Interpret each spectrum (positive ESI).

{"Spectrum": 1, "ParentMz": 299.1995, "ChargeState": "1+", "peaks": [[89.0598,5],[107.0856,2],[119.0857,3,"C9H11+"],[121.1012,2],[131.0856,4,"C10H11+"],[133.0648,9,"C9H9O+"],[134.0681,11],[145.1013,56,"C11H13+"],[146.1046,7],[147.1165,4,"C11H15+"],[171.1166,3,"C13H15+"],[197.1322,2],[284.1764,2],[299.1999,100,"C20H27O2+ precursor"]]}
Call: Composition C20H27O2+; not identified further. Eluted at 4.6 min.
Structure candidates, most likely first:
- CC(C)(O)c1ccc2c(c1)CCC1C(C)(C(=O)O)CCCC21C as [M+H-H2O]+ (30%)
- C=C(C)c1ccc2c(c1)CCC1C(C)(C(=O)O)CCCC21C as [M+H]+ (13%)
- C=CCc1ccc2c(c1)CCC1C(C)(C(=O)O)CCCC21C as [M+H]+ (7%)
- C=Cc1c(C)ccc2c1CCC1C(C)(C(=O)O)CCCC21C as [M+H]+ (in silico) (4%)
- something else (46%)

{"Spectrum": 2, "ParentMz": 422.3105, "ChargeState": "1+", "peaks": [[67.0546,54,"C5H7+"],[71.0858,41,"C5H11+"],[81.0701,99,"C6H9+"],[95.0855,54,"C7H11+"],[123.1169,50,"C9H15+"],[125.0962,64,"C8H13O+"],[151.1117,41,"C10H15O+"],[159.1169,57,"C12H15+"],[161.1326,46,"C12H17+"],[173.1178,66,"C9H17O3+"],[177.1275,43,"C12H17O+"],[189.1120,65,"C9H17O4+"],[195.1385,68,"C12H19O2+"],[277.2159,100,"C18H29O2+"]]}
Call: Composition C21H44NO7+; not identified further. Likely class: Fatty Acyls. Eluted at 3.7 min.

{"Spectrum": 3, "ParentMz": 463.1376, "ChargeState": "1+", "peaks": [[107.0854,5,"C8H11+"],[109.1009,6,"C8H13+"],[118.0863,19],[133.0646,17,"C9H9O+"],[135.1164,5,"C10H15+"],[255.0648,100,"C15H11O4+"],[256.0683,13],[283.0595,85,"C16H11O5+"],[284.0652,43],[285.0742,38,"C16H13O5+"],[321.1962,5],[445.1277,66,"C26H21O7+"],[446.1306,20],[463.1374,70,"C26H23O8+ precursor"]]}
Call: Likely formula C26H22O8 ([M+H]+, ion C26H23O8+). Likely class: Isoflavonoids. Eluted at 4.3 min.
Structure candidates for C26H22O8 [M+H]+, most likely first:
- COc1ccc(-c2coc3c4c(ccc3c2=O)OC(c2ccc(O)c(OC)c2)C(CO)O4)cc1 (49%)
- something else (51%)

{"Spectrum": 4, "ParentMz": 308.1592, "ChargeState": "1+", "peaks": [[70.0655,46,"C4H8N+"],[72.0811,39,"C4H10N+"],[84.0808,43,"C5H10N+"],[86.0965,79,"C5H12N+"],[115.0866,49,"C5H11N2O+"],[116.0705,27,"C5H10NO2+"],[120.0808,64,"C8H10N+"],[129.1020,21,"C6H13N2O+"],[143.0815,26,"C6H11N2O2+"],[166.0862,47,"C9H12NO2+"],[180.0654,22,"C9H10NO3+"],[211.1055,28,"C8H16N2NaO3+"],[249.1230,100,"C13H17N2O3+"],[308.1575,56,"C13H23N3NaO4+ precursor"]]}
Call: Likely formula C13H23N3O4 ([M+Na]+, ion C13H23N3NaO4+). Eluted at 1.5 min.

{"Spectrum": 5, "ParentMz": 322.1732, "ChargeState": "1+", "peaks": [[60.0560,23],[70.0654,28,"C4H8N+"],[72.0810,21,"C4H10N+"],[84.0809,33,"C5H10N+"],[86.0965,31,"C5H12N+"],[95.0491,42,"C6H7O+"],[111.0441,43,"C6H7O2+"],[127.0865,13,"C6H11N2O+"],[138.0527,28,"C5H9NNaO2+"],[225.1211,37,"C9H18N2NaO3+"],[263.1017,15,"C11H16N2NaO4+"],[270.0746,11],[278.1128,16,"C11H17N3NaO4+"],[322.1733,100,"C14H25N3NaO4+ precursor"]]}
Call: Likely formula C14H25N3O4 ([M+Na]+, ion C14H25N3NaO4+). Eluted at 1.5 min.

{"Spectrum": 6, "ParentMz": 493.3043, "ChargeState": "1+", "peaks": [[70.0655,30,"C4H8N+"],[72.0811,66,"C4H10N+"],[84.0444,7,"C4H6NO+"],[84.0809,15,"C5H10N+"],[86.0965,100,"C5H12N+"],[110.0712,10,"C5H8N3+"],[116.0705,8,"C5H10NO2+"],[120.0808,11,"C8H10N+"],[129.1021,9,"C6H13N2O+"],[171.1492,38,"C9H19N2O+"],[182.0819,13,"C9H12NO3+"],[199.1441,41,"C10H19N2O2+"],[203.0704,8,"C12H11O3+"],[295.1646,24,"C15H23N2O4+"]]}
Call: Likely formula C25H40N4O6 ([M+H]+, ion C25H41N4O6+). Eluted at 2.4 min.
Structure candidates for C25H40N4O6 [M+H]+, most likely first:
- CCC(C)C(NC(=O)C(NC(=O)C(N)C(C)C)C(C)C)C(=O)NC(Cc1ccc(O)cc1)C(=O)O (in silico) (13%)
- CC(C)CC(NC(=O)C(NC(=O)C(N)C(C)C)C(C)C)C(=O)NC(Cc1ccc(O)cc1)C(=O)O (in silico) (4%)
- something else (83%)

{"Spectrum": 7, "ParentMz": 342.1573, "ChargeState": "1+", "peaks": [[70.0655,33,"C4H8N+"],[72.0810,10,"C4H10N+"],[84.0809,26,"C5H10N+"],[86.0966,29,"C5H12N+"],[110.0713,100,"C5H8N3+"],[116.0706,35,"C5H10NO2+"],[140.0685,9],[156.0769,15,"C6H10N3O2+"],[183.1125,11,"C9H15N2O2+"],[200.1390,9],[228.1345,10],[239.0228,16],[324.1459,10,"C17H18N5O2+"],[342.1572,16,"C17H20N5O3+ precursor"]]}
Call: Composition C17H20N5O3+; not identified further. Eluted at 0.7 min.

{"Spectrum": 8, "ParentMz": 337.2346, "ChargeState": "1+", "peaks": [[81.0702,5,"C6H9+"],[95.0855,4,"C7H11+"],[107.0857,6,"C8H11+"],[109.1015,3,"C8H13+"],[161.0405,3],[163.0753,4],[168.8881,3],[247.1349,4],[256.1400,4],[301.2156,4],[319.1901,4],[319.2236,24,"C18H32NaO3+"],[320.2283,7],[337.2345,100,"C18H34NaO4+ precursor"]]}
Call: Likely formula C18H34O4 ([M+Na]+, ion C18H34NaO4+). Eluted at 4.2 min.

{"Spectrum": 9, "ParentMz": 429.2581, "ChargeState": "1+", "peaks": [[81.0701,6,"C6H9+"],[95.0855,7,"C7H11+"],[105.0699,6,"C8H9+"],[107.0854,6,"C8H11+"],[109.1014,5,"C8H13+"],[119.0857,5,"C9H11+"],[133.0648,76,"C9H9O+"],[134.0683,6],[145.1013,7,"C11H13+"],[159.1167,8,"C12H15+"],[353.2484,9,"C24H33O2+"],[371.2592,7,"C24H35O3+"],[411.2877,14],[429.2609,100,"C24H38NaO5+ precursor"]]}
Call: Likely formula C24H38O5 ([M+Na]+, ion C24H38NaO5+). Likely class: Steroids and steroid derivatives. Eluted at 4.0 min.
Structure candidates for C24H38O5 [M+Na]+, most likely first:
- 3-Dehydrocholic acid, CC(CCC(=O)O)C1CCC2C3C(O)CC4CC(=O)CCC4(C)C3CC(O)C12C (26%)
- 3alpha,6beta,7beta-Trihydroxy-5beta-chol-22-en-24-oic Acid, CC(C=CC(=O)O)C1CCC2C3C(O)C(O)C4CC(O)CCC4(C)C3CCC12C (6%)
- CC1CCC(=O)OC2CC3C4C(O)CC5CC(O)CCC5(C)C4CC(O)C3(C)C12 (3%)
- something else (65%)

{"Spectrum": 10, "ParentMz": 350.1712, "ChargeState": "1+", "peaks": [[70.0654,36,"C4H8N+"],[72.0812,21,"C4H10N+"],[84.0446,10,"C4H6NO+"],[84.0808,48,"C5H10N+"],[86.0963,41,"C5H12N+"],[90.9768,10],[116.0706,100,"C5H10NO2+"],[129.1021,11,"C6H13N2O+"],[132.1021,25,"C6H14NO2+"],[136.0755,32,"C8H10NO+"],[173.1286,30,"C8H17N2O2+"],[189.1232,9,"C8H17N2O3+"],[207.1128,10,"C11H15N2O2+"],[231.1346,10,"C10H19N2O4+"]]}
Call: Likely formula C17H23N3O5 ([M+H]+, ion C17H24N3O5+). Eluted at 0.9 min.
Structure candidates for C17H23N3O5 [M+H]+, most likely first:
- Ala-Tyr-Pro, CC(N)C(=O)NC(Cc1ccc(O)cc1)C(=O)N1CCCC1C(=O)O (10%)
- Tyr-Ala-Pro, CC(NC(=O)C(N)Cc1ccc(O)cc1)C(=O)N1CCCC1C(=O)O (9%)
- something else (81%)

{"Spectrum": 11, "ParentMz": 409.3470, "ChargeState": "1+", "peaks": [[81.0701,47,"C6H9+"],[95.0857,100,"C7H11+"],[107.0856,58,"C8H11+"],[109.1012,73,"C8H13+"],[119.0856,54,"C9H11+"],[121.1013,62,"C9H13+"],[133.1011,39,"C10H13+"],[147.1168,43,"C11H15+"],[149.0964,66,"C10H13O+"],[149.1326,44,"C11H17+"],[169.0266,46],[201.1639,48,"C15H21+"],[364.2275,65],[409.3475,90,"C29H45O+ precursor"]]}
Call: Composition C29H45O+; not identified further. This ion alone may not settle the call. Eluted at 5.1 min.

{"Spectrum": 12, "ParentMz": 327.0814, "ChargeState": "1+", "peaks": [[70.0654,78,"C4H8N+"],[72.0811,13,"C4H10N+"],[80.0497,26,"C5H6N+"],[84.0809,32,"C5H10N+"],[86.0965,28],[102.0548,13,"C4H8NO2+"],[116.0704,22,"C5H10NO2+"],[151.0502,63,"C7H7N2O2+"],[152.0342,100,"C7H6NO3+"],[180.0294,37,"C8H6NO4+"],[189.0653,12,"C10H9N2O2+"],[213.1234,48],[237.0872,12,"C11H13N2O4+"],[263.0653,21,"C12H11N2O5+"]]}
Call: Likely formula C13H14N2O8 ([M+H]+, ion C13H15N2O8+). Likely class: Carboxylic acids and derivatives. Eluted at 1.2 min.

{"Spectrum": 13, "ParentMz": 432.1663, "ChargeState": "1+", "peaks": [[70.0655,8],[81.0700,4],[87.0439,7,"C4H7O2+"],[109.1013,6,"C8H13+"],[131.0492,14,"C9H7O+"],[146.0812,9],[162.0673,6],[207.0285,17,"C10H7O5+"],[209.0443,7,"C10H9O5+"],[233.0440,6,"C12H9O5+"],[263.0545,15,"C13H11O6+"],[293.2110,7],[387.1075,100,"C20H19O8+"],[388.1114,28]]}
Call: Likely formula C22H22O8 ([M+NH4]+, ion C22H26NO8+). Likely class: Coumarinolignans. Eluted at 3.2 min.
Structure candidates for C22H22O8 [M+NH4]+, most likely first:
- CCOc1ccc(C2Oc3c(c(OC)cc4ccc(=O)oc34)OC2CO)cc1OC (29%)
- CCOc1ccc(C2Oc3c(OC)cc4ccc(=O)oc4c3OC2CO)cc1OC (in silico) (9%)
- something else (62%)

{"Spectrum": 14, "ParentMz": 547.2536, "ChargeState": "1+", "peaks": [[57.9715,4],[72.0811,7,"C4H10N+"],[84.0805,6,"C5H10N+"],[102.0553,5,"C4H8NO2+"],[110.0714,100,"C5H8N3+"],[138.0655,7,"C6H8N3O+"],[164.1184,36,"C9H14N3+"],[183.0247,6,"C3H7N2O7+"],[209.1395,67],[237.1351,55,"C11H17N4O2+"],[348.1682,10]]}
Call: Likely formula C25H34N6O8 ([M+H]+, ion C25H35N6O8+). Eluted at 0.8 min.
Structure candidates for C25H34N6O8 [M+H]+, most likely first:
- CC(C)C(NC(=O)C(N)Cc1cnc[nH]1)C(=O)NC(CCC(=O)O)C(=O)NC(Cc1ccc(O)cc1)C(=O)O (in silico) (22%)
- something else (78%)

{"Spectrum": 15, "ParentMz": 271.2267, "ChargeState": "1+", "peaks": [[55.0548,41,"C4H7+"],[69.0703,98,"C5H9+"],[81.0700,68,"C6H9+"],[83.0856,72,"C6H11+"],[93.0698,33,"C7H9+"],[95.0855,100,"C7H11+"],[97.1013,95,"C7H13+"],[107.0856,34,"C8H11+"],[109.1012,52,"C8H13+"],[111.1169,33,"C8H15+"],[121.1013,58,"C9H13+"],[135.1168,64,"C10H15+"],[147.1167,43,"C11H15+"],[217.1951,53,"C16H25+"]]}
Call: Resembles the [M+H]+ spectrum of FA 18:2;O (m/z 297.2424); the precursor differs by -C2H2. So [M+H]+ of C16H30O3. Likely change: C2H2 fewer. The link is tentative. Eluted at 3.9 min.

{"Spectrum": 16, "ParentMz": 263.1420, "ChargeState": "1+", "peaks": [[69.0702,5,"C5H9+"],[70.0655,3,"C4H8N+"],[84.0809,4,"C5H10N+"],[86.0965,100,"C5H12N+"],[87.0996,7],[120.0806,3,"C8H10N+"],[144.0806,3,"C10H10N+"],[146.0600,9],[150.0583,12,"C5H12NO2S+"],[188.0704,15],[263.1433,6,"C11H23N2O3S+ precursor"]]}
Call: Putatively H-Ile-Met-OH (C11H22N2O3S, [M+H]+): CCC(C)C(N)C(=O)NC(CCSC)C(=O)O Ambiguous: Leu-met (CSCCC(NC(=O)C(N)CC(C)C)C(=O)O) fits too. Eluted at 1.0 min.

{"Spectrum": 17, "ParentMz": 429.2986, "ChargeState": "1+", "peaks": [[81.0701,29,"C6H9+"],[95.0855,42,"C7H11+"],[107.0855,33,"C8H11+"],[119.0853,25,"C9H11+"],[145.1012,28,"C11H13+"],[147.1170,31,"C11H15+"],[159.1169,43,"C12H15+"],[199.1477,31,"C15H19+"],[213.1636,30,"C16H21+"],[253.1957,49,"C19H25+"],[383.2942,26],[411.2867,100,"C27H39O3+"],[412.2930,32],[429.3008,25,"C27H41O4+ precursor"]]}
Call: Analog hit: diosgenin | CC1CCC2(OC1)OC1CC3C4CC=C5CC(O)CCC5(C)C4CCC3(C)C1C2C | [M+H-H2O]+ | delta +31.9898 | +O2. That gives C27H41O4+. The link is tentative. Eluted at 4.6 min.

{"Spectrum": 18, "ParentMz": 206.1028, "ChargeState": "1+", "peaks": [[60.0449,21,"C2H6NO+"],[72.0811,38,"C4H10N+"],[74.0603,20,"C3H8NO+"],[84.0445,19,"C4H6NO+"],[84.0809,20,"C5H10N+"],[100.0393,16,"C4H6NO2+"],[120.0655,17,"C4H10NO3+"],[128.0342,25,"C5H6NO3+"],[130.0499,19,"C5H8NO3+"],[139.0585,30],[142.0500,16,"C6H8NO3+"],[146.0448,100,"C5H8NO4+"],[160.0606,30,"C6H10NO4+"],[206.1030,25,"C8H16NO5+ precursor"]]}
Call: Likely formula C8H15NO5 ([M+H]+, ion C8H16NO5+). Likely class: Carboxylic acids and derivatives. Eluted at 0.3 min.

{"Spectrum": 19, "ParentMz": 242.1493, "ChargeState": "1+", "peaks": [[70.0654,21,"C4H8N+"],[83.0605,32,"C4H7N2+"],[84.0445,29,"C4H6NO+"],[84.0809,35,"C5H10N+"],[86.0965,50,"C5H12N+"],[99.0440,16,"C5H7O2+"],[112.0369,21],[117.0546,27,"C5H9O3+"],[127.0502,100,"C5H7N2O2+"],[132.1016,16,"C6H14NO2+"],[153.0526,16,"C6H7N3O2+•"],[197.1282,33,"C10H17N2O2+"],[224.0903,23],[242.1502,38,"C11H20N3O3+ precursor"]]}
Call: Composition C11H20N3O3+; not identified further. Likely class: Carboxylic acids and derivatives. Eluted at 0.6 min.
Structure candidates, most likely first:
- CCC(C)C(NC(=O)C1CCC(N)=N1)C(=O)O as [M+H]+ (in silico) (15%)
- Gln-Ile, CCC(C)C(NC(=O)C(N)CCC(N)=O)C(=O)O as [M+H-H2O]+ (8%)
- CC(C)CC1NC(=O)C(CCC(N)=O)NC1=O as [M+H]+ (5%)
- something else (72%)

{"Spectrum": 20, "ParentMz": 387.1066, "ChargeState": "1+", "peaks": [[131.0492,48,"C9H7O+"],[137.0597,36,"C8H9O2+"],[150.0676,31,"C9H10O2+•"],[193.0495,42,"C10H9O4+"],[201.0546,42,"C12H9O3+"],[207.0288,55,"C10H7O5+"],[228.0479,40],[263.0532,32,"C13H11O6+"],[265.0857,33,"C17H13O3+"],[293.0801,27,"C18H13O4+"],[307.0956,32,"C19H15O4+"],[325.1066,29,"C19H17O5+"],[351.0856,42,"C20H15O6+"],[387.1059,100,"C20H19O8+ precursor"]]}
Call: Level 4: C20H19O8+. Eluted at 3.2 min.

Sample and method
Organism or sample type: Mus musculus
Acquired on: Q Exactive
Preparation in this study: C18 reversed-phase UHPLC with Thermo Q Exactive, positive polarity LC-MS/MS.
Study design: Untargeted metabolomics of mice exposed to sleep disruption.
Strain: C57BL/6N
Treatment: sleep disruption (group not specified)
Method: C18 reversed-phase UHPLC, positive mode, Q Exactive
Project: ONR MouseStudy
Repository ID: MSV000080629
